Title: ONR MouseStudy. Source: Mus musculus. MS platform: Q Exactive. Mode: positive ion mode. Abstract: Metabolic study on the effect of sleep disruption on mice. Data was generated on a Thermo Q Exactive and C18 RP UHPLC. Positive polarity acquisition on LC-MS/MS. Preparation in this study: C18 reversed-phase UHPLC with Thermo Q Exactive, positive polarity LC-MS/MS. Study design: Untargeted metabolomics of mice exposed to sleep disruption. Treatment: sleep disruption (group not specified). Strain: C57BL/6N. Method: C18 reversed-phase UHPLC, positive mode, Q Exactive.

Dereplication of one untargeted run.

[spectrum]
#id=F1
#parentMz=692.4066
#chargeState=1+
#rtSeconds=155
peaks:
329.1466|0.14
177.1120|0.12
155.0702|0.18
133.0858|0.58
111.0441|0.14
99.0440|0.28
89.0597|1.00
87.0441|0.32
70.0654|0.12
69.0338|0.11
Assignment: C30H62NO16+; most likely C30H58O16 as [M+NH4]+. No structure assigned.
Peak assignments: m/z 329.1466 C15H23NO7+• | m/z 177.1120 C8H17O4+ | m/z 155.0702 C8H11O3+ | m/z 111.0441 C6H7O2+ | m/z 99.0440 C5H7O2+ | m/z 89.0597 C4H9O2+ | m/z 87.0441 C4H7O2+ | m/z 69.0338 C4H5O+

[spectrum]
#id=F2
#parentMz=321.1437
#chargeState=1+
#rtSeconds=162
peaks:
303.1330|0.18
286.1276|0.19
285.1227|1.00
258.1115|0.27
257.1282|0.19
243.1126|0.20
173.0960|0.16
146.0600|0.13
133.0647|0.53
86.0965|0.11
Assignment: Best ion formula, uncertain: C16H21N2O5+.
Peak assignments: m/z 303.1330 C16H19N2O4+ (H2O lost) | m/z 285.1227 C16H17N2O3+ (2 H2O lost) | m/z 258.1115 C15H16NO3+ (CH5NO2 lost) | m/z 257.1282 C15H17N2O2+ (CH2O2 + H2O lost) | m/z 243.1126 C14H15N2O2+ (C2H6O3 lost) | m/z 173.0960 C12H13O+ | m/z 146.0600 C9H8NO+ | m/z 133.0647 C9H9O+ | m/z 86.0965 C5H12N+

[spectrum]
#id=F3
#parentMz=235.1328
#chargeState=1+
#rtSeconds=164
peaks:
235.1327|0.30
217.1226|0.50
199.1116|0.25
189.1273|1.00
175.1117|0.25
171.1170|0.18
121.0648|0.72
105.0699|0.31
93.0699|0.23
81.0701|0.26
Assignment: The ion is C14H19O3+.
Peak assignments: m/z 235.1327 C14H19O3+ (precursor) | m/z 217.1226 C14H17O2+ (H2O lost) | m/z 199.1116 C14H15O+ (2 H2O lost) | m/z 189.1273 C13H17O+ (CH2O2 lost) | m/z 175.1117 C12H15O+ (C2H4O2 lost) | m/z 171.1170 C13H15+ (CH2O2 + H2O lost) | m/z 121.0648 C8H9O+ | m/z 105.0699 C8H9+ | m/z 93.0699 C7H9+ | m/z 81.0701 C6H9+

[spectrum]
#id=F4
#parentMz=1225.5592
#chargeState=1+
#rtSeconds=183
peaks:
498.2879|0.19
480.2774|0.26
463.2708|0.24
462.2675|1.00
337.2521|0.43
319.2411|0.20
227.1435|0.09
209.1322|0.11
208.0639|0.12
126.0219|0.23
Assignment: No confident match or formula.

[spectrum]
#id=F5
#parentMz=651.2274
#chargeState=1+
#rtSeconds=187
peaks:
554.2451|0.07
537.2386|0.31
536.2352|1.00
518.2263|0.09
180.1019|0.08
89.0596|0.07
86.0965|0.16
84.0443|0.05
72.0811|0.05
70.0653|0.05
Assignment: Formula C25H39N4O14P ([M+H]+), rings plus double bonds: 9. No structure assigned.
Peak assignments: m/z 518.2263 C22H37N3O9P+ | m/z 180.1019 C10H14NO2+ | m/z 89.0596 C4H9O2+ | m/z 86.0965 C5H12N+ | m/z 84.0443 C4H6NO+ | m/z 72.0811 C4H10N+ | m/z 70.0653 C4H8N+

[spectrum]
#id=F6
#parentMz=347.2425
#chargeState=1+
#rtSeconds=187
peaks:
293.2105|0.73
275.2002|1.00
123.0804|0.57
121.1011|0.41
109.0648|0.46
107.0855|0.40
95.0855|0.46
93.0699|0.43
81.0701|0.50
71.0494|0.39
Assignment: C18H35O6+; most likely C18H34O6 as [M+H]+. No structure assigned. Class: Fatty Acyls.
Peak assignments: m/z 293.2105 C18H29O3+ (3 H2O lost) | m/z 275.2002 C18H27O2+ (H8O4 lost) | m/z 123.0804 C8H11O+ | m/z 109.0648 C7H9O+ | m/z 107.0855 C8H11+ | m/z 95.0855 C7H11+ | m/z 93.0699 C7H9+ | m/z 81.0701 C6H9+ | m/z 71.0494 C4H7O+

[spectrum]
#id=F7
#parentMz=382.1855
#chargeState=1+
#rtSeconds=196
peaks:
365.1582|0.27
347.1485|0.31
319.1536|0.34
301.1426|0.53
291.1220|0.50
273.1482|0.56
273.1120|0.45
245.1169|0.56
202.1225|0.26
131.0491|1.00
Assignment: The ion is C19H28NO7+.
Peak assignments: m/z 365.1582 C19H25O7+ (NH3 lost) | m/z 347.1485 C19H23O6+ (H2O + NH3 lost) | m/z 319.1536 C18H23O5+ (CH5NO2 lost) | m/z 301.1426 C18H21O4+ (CH7NO3 lost) | m/z 291.1220 C16H19O5+ (C3H9NO2 lost) | m/z 273.1482 C17H21O3+ | m/z 273.1120 C16H17O4+ | m/z 245.1169 C15H17O3+ | m/z 202.1225 C13H16NO+ | m/z 131.0491 C9H7O+

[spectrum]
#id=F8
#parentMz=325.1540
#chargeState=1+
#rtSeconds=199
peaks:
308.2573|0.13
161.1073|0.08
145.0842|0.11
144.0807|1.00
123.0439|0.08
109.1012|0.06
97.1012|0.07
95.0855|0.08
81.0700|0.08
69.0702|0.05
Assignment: C19H21N2O3+; most likely C19H20N2O3 as [M+H]+. No structure assigned. Class: Indoles and derivatives.
Peak assignments: m/z 161.1073 C10H13N2+ | m/z 144.0807 C10H10N+ | m/z 123.0439 C7H7O2+ | m/z 109.1012 C8H13+ | m/z 97.1012 C7H13+ | m/z 95.0855 C7H11+ | m/z 81.0700 C6H9+ | m/z 69.0702 C5H9+
Ranked candidates for C19H20N2O3 [M+H]+: O=C(CCc1ccc(O)c(O)c1)NCCc1c[nH]c2ccccc12 (in silico): 0.19 | O=C(CCc1ccc(O)c(O)c1)NCCc1cc2ccccc2[nH]1: 0.04 | something else: 0.77
